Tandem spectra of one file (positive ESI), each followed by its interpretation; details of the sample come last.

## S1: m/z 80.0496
53.0389 ... 10.1 C4H5+ loss of HCN,
61.0079 ... 1.2,
80.0499 ... 100.0 C5H6N+ precursor
Interpretation: The ion is C5H6N+. RT 736 s. Collision energy 35.

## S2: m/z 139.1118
58.0490 ... 11.8,
69.0338 ... 100.0 C4H5O+ loss of C5H10,
94.9301 ... 20.9,
139.1123 ... 81.2 C9H15O+ precursor
Interpretation: The ion is C9H15O+. RT 740 s. Collision energy 35.
Ranked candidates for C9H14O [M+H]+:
  Isophorone, CC1=CC(=O)CC(C)(C)C1: 37%
  other: 63%

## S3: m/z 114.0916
55.0181 ... 2.9 C3H3O+ loss of C3H9N,
55.0546 ... 5.1 C4H7+ loss of C2H5NO,
67.0545 ... 2.7 C5H7+ loss of CH5NO,
68.0498 ... 2.0 C4H6N+ loss of C2H6O,
69.0703 ... 12.8 C5H9+ loss of CH3NO,
70.0655 ... 0.7 C4H8N+ loss of C2H4O,
72.0810 ... 1.2 C4H10N+ loss of C2H2O,
77.0390 ... 0.8,
79.0546 ... 14.3 C6H7+ loss of H2O + NH3,
95.0495 ... 1.4,
96.0813 ... 8.1 C6H10N+ loss of H2O,
97.0651 ... 2.8 C6H9O+ loss of NH3,
114.0918 ... 100.0 C6H12NO+ precursor
Interpretation: The ion is C6H12NO+. RT 731 s. Collision energy 35.

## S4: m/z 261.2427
57.0702 ... 28.2 C4H9+,
59.0495 ... 100.0 C3H7O+,
65.0182 ... 3.5,
71.0859 ... 44.1 C5H11+,
85.1016 ... 33.4 C6H13+,
103.0758 ... 59.3 C5H11O2+,
112.8960 ... 26.5,
121.0862 ... 5.3 C5H13O3+,
139.0811 ... 3.7
Interpretation: Likely formula C15H32O3 ([M+H]+, ion C15H33O3+). Class: Organooxygen compounds. RT 738 s. Collision energy 35.
Ranked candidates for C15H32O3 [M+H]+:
  1-[2-(2-methoxyethoxy)ethoxy]decane, CCCCCCCCCCOCCOCCOC: 45%
  other: 55%

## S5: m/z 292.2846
57.0703 ... 28.8 C4H9+,
59.0495 ... 100.0 C3H7O+,
69.0701 ... 6.4 C5H9+,
71.0859 ... 64.9 C5H11+,
83.0858 ... 3.1,
85.1016 ... 62.5 C6H13+,
97.1015 ... 3.9,
99.1170 ... 3.9,
117.0915 ... 22.8 C6H13O2+,
135.1022 ... 12.2 C6H15O3+,
176.8755 ... 2.4,
217.8174 ... 2.1,
275.2577 ... 2.3
Interpretation: Likely formula C16H34O3 ([M+NH4]+, ion C16H38NO3+). RT 739 s. Collision energy 35.

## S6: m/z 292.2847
57.0702 ... 43.8 C4H9+,
59.0495 ... 100.0 C3H7O+,
69.0701 ... 3.2,
71.0859 ... 43.8 C5H11+,
83.0858 ... 2.7,
85.1016 ... 37.3 C6H13+,
99.1170 ... 3.2,
117.0915 ... 14.6 C6H13O2+,
135.1020 ... 6.5 C6H15O3+,
141.1640 ... 2.6
Interpretation: Likely formula C16H34O3 ([M+NH4]+, ion C16H38NO3+). RT 734 s. Collision energy 35.

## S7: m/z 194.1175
58.0653 ... 22.7 C3H8N+,
59.0493 ... 57.4 C3H7O+,
107.0493 ... 41.2 C7H7O+ loss of C4H9NO,
108.0134 ... 11.5,
114.9020 ... 11.3,
114.9238 ... 11.8,
135.0446 ... 100.0 C8H7O2+ loss of C3H9N,
168.1114 ... 13.9,
194.1180 ... 67.5 C11H16NO2+ precursor
Interpretation: The ion is C11H16NO2+. RT 730 s. Collision energy 35.
Ranked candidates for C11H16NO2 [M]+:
  (4-carboxyphenyl)methyl-trimethylazanium, C[N+](C)(C)Cc1ccc(C(=O)O)cc1: 33%
  other: 67%

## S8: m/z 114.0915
55.0182 ... 1.6 C3H3O+ loss of C3H9N,
55.0546 ... 5.5 C4H7+ loss of C2H5NO,
67.0545 ... 2.3 C5H7+ loss of CH5NO,
68.0498 ... 1.3 C4H6N+ loss of C2H6O,
69.0703 ... 10.9 C5H9+ loss of CH3NO,
70.0655 ... 1.0 C4H8N+ loss of C2H4O,
71.0859 ... 0.8 C5H11+ loss of HNCO,
72.0811 ... 1.0 C4H10N+ loss of C2H2O,
75.8783 ... 0.7,
79.0547 ... 13.4 C6H7+ loss of H2O + NH3,
86.0967 ... 0.6 C5H12N+ loss of CO,
95.0494 ... 1.2,
96.0813 ... 6.9 C6H10N+ loss of H2O,
97.0651 ... 2.6 C6H9O+ loss of NH3,
114.0919 ... 100.0 C6H12NO+ precursor
Interpretation: The ion is C6H12NO+. RT 736 s. Collision energy 35.

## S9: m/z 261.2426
57.0702 ... 26.4 C4H9+,
59.0495 ... 100.0 C3H7O+,
71.0860 ... 39.7 C5H11+,
85.1016 ... 28.0 C6H13+,
103.0758 ... 47.7 C5H11O2+,
112.8961 ... 21.3,
121.0861 ... 4.9 C5H13O3+,
160.9025 ... 3.9,
186.9397 ... 3.0,
237.7348 ... 3.2
Interpretation: Likely formula C15H32O3 ([M+H]+, ion C15H33O3+). Class: Organooxygen compounds. RT 732 s. Collision energy 35.
Ranked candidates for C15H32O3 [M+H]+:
  1-[2-(2-methoxyethoxy)ethoxy]decane, CCCCCCCCCCOCCOCCOC: 45%
  other: 55%

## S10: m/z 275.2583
57.0702 ... 28.7 C4H9+,
59.0495 ... 100.0 C3H7O+,
69.0701 ... 4.6 C5H9+,
71.0859 ... 62.2 C5H11+,
85.1016 ... 46.2 C6H13+,
117.0914 ... 5.5 C6H13O2+
Interpretation: Likely formula C16H34O3 ([M+H]+, ion C16H35O3+). RT 736 s. Collision energy 35.
Ranked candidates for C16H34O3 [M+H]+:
  1-(1-decoxypropan-2-yloxy)propan-2-ol, CCCCCCCCCCOCC(C)OCC(C)O: 11%
  CC(C)CCCC(C)CCOCC(C)OCC(C)O (in silico): 8%
  other: 81%

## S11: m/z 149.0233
65.0088 ... 39.4,
65.0388 ... 100.0 C5H5+ loss of C3O3,
146.8789 ... 41.0,
149.0238 ... 86.2 C8H5O3+ precursor
Interpretation: The ion is C8H5O3+. RT 730 s. Collision energy 35.

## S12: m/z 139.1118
50.9964 ... 13.5,
69.0339 ... 100.0 C4H5O+ loss of C5H10,
96.8788 ... 14.4,
139.1122 ... 71.4 C9H15O+ precursor
Interpretation: The ion is C9H15O+. RT 735 s. Collision energy 35.
Ranked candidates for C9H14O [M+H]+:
  Isophorone, CC1=CC(=O)CC(C)(C)C1: 37%
  other: 63%

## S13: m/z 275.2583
57.0702 ... 29.6 C4H9+,
59.0495 ... 100.0 C3H7O+,
69.0701 ... 4.4 C5H9+,
71.0859 ... 59.8 C5H11+,
83.0858 ... 2.4,
85.1016 ... 48.6 C6H13+,
117.0916 ... 5.8 C6H13O2+,
135.1020 ... 2.6
Interpretation: Likely formula C16H34O3 ([M+H]+, ion C16H35O3+). RT 731 s. Collision energy 35.
Ranked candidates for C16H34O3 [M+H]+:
  1-(1-decoxypropan-2-yloxy)propan-2-ol, CCCCCCCCCCOCC(C)OCC(C)O: 11%
  CC(C)CCCC(C)CCOCC(C)OCC(C)O (in silico): 8%
  other: 81%

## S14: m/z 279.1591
57.0702 ... 19.6 C4H9+,
59.0495 ... 29.8 C3H7O+,
60.0528 ... 4.0,
71.0859 ... 8.7 C5H11+,
85.1015 ... 6.5 C6H13+,
98.8831 ... 2.0,
103.0759 ... 19.6 C5H11O2+,
104.0791 ... 3.7,
121.0289 ... 2.6,
121.0862 ... 3.6,
149.0238 ... 100.0 C8H5O3+,
201.0469 ... 7.3,
219.0577 ... 10.0
Interpretation: The ion is C16H23O4+. Class: Benzene and substituted derivatives. RT 733 s. Collision energy 35.
Ranked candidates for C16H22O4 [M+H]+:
  Octyl hydrogen phthalate, CCCCCCCCOC(=O)c1ccccc1C(=O)O: 16%
  Diisobutyl phthalate, CC(C)COC(=O)c1ccccc1C(=O)OCC(C)C: 6%
  Dibutyl phthalate, CCCCOC(=O)c1ccccc1C(=O)OCCCC: 6%
  other: 72%

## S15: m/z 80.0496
51.0230 ... 1.1 C4H3+ loss of CH3N,
53.0389 ... 7.3 C4H5+ loss of HCN,
75.0316 ... 1.1,
80.0499 ... 100.0 C5H6N+ precursor
Interpretation: The ion is C5H6N+. RT 731 s. Collision energy 35.

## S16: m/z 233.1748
57.0339 ... 100.0 C3H5O+,
59.0495 ... 28.6 C3H7O+,
71.0819 ... 6.5,
99.0807 ... 6.1 C6H11O+,
115.0752 ... 7.4 C6H11O2+,
118.9952 ... 6.6,
126.9845 ... 5.4,
139.1568 ... 5.1,
163.0712 ... 6.1,
201.7914 ... 6.0
Interpretation: The ion is C12H25O4+. RT 740 s. Collision energy 35.
Ranked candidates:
  C=CCOCC(C)OCC(C)OCC(C)O as [M+H]+: 15%
  Tetrapropylene glycol, CC(O)COC(C)COC(C)COC(C)CO as [M+H-H2O]+: 5%
  other: 80%

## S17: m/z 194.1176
58.0654 ... 20.2 C3H8N+,
59.0494 ... 36.6 C3H7O+,
61.9833 ... 13.7,
78.9339 ... 16.2,
107.0495 ... 35.0 C7H7O+ loss of C4H9NO,
135.0446 ... 86.2 C8H7O2+ loss of C3H9N,
149.9827 ... 21.5,
149.9981 ... 22.1,
150.0063 ... 14.8,
194.1179 ... 100.0 C11H16NO2+ precursor
Interpretation: The ion is C11H16NO2+. RT 736 s. Collision energy 35.
Ranked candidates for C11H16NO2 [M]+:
  (4-carboxyphenyl)methyl-trimethylazanium, C[N+](C)(C)Cc1ccc(C(=O)O)cc1: 16%
  other: 84%

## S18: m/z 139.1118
54.9528 ... 11.5,
63.0025 ... 11.8,
69.0339 ... 100.0 C4H5O+ loss of C5H10,
94.9300 ... 19.8,
121.0402 ... 13.3,
139.1124 ... 76.2 C9H15O+ precursor
Interpretation: The ion is C9H15O+. RT 729 s. Collision energy 35.
Ranked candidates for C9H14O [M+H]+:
  Isophorone, CC1=CC(=O)CC(C)(C)C1: 34%
  other: 66%

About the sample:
Sample origin: Vibrio cholerae
MS platform: Thermo Fusion Orbitrap
Material: bacterial cells
Strain: N16961 background
Method: hilic pos
Sample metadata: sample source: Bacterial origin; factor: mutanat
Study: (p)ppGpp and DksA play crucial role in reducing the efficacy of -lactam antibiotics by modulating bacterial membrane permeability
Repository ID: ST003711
